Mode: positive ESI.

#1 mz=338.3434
321.3171, 100 = C22H41O+ (NH3 lost) / 88.0756, 59 = C4H10NO+ / 320.2716, 22 / 102.0500, 13 / 254.2528, 11 /
198.1808, 10 / 205.2434, 10 / 267.0566, 8 / 170.1390, 8 / 95.1025, 6
Ion formula C22H44NO+; adduct and structure open. RT = 608 s

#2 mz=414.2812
315.1758, 100 = C23H23O+ (C6H13N lost) / 100.1125, 20 = C6H14N+ / 237.1286, 17 = C17H17O+ (C12H19N lost) / 414.2807, 4 = C29H36NO+ (precursor) / 315.2015, 3
C29H36NO+; most likely C29H35NO as [M+H]+. No structure assigned. RT = 567 s

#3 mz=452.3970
133.0868, 100 / 239.1507, 28 = C10H23O6+ / 177.1133, 19 / 280.3022, 10 / 195.1242, 9 = C8H19O5+ /
151.0979, 9 = C6H15O4+ / 435.3690, 8 / 111.1168, 5 = C8H15+ / 97.1016, 5 = C7H13+ / 285.2806, 4
C24H54NO6+; most likely C24H50O6 as [M+NH4]+. No structure assigned. Class: Organooxygen compounds. RT = 557 s.
Structure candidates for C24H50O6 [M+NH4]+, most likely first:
  CCCCCCCCCCCCCCOCCOCCOCCOCCOCCO, p=0.55
  something else, p=0.45

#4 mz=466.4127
133.0866, 100 / 294.3168, 52 / 239.1504, 30 = C10H23O6+ / 312.3272, 23 / 177.1132, 22 /
195.1236, 10 = C8H19O5+ / 392.2942, 10 / 448.3205, 9 / 151.0974, 9 = C6H15O4+ / 324.0253, 6
C25H56NO6+; most likely C25H52O6 as [M+NH4]+. No structure assigned. RT = 612 s.
Structure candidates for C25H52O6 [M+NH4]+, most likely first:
  CCCCCCCCCCCCCCCOCCOCCOCCOCCOCCO, p=0.44
  something else, p=0.56

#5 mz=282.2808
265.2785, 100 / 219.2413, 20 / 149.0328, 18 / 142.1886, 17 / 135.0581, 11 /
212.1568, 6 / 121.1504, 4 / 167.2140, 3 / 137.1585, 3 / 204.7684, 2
Ion formula C18H36NO+; adduct and structure open. RT = 562 s

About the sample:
Sample origin: Homo sapiens
Mass spectrometer: LTQ Orbitrap Velos
Time: 48 h
Material: cells
Strain: HEK293T
Treatment: viral protein N plasmid
Study: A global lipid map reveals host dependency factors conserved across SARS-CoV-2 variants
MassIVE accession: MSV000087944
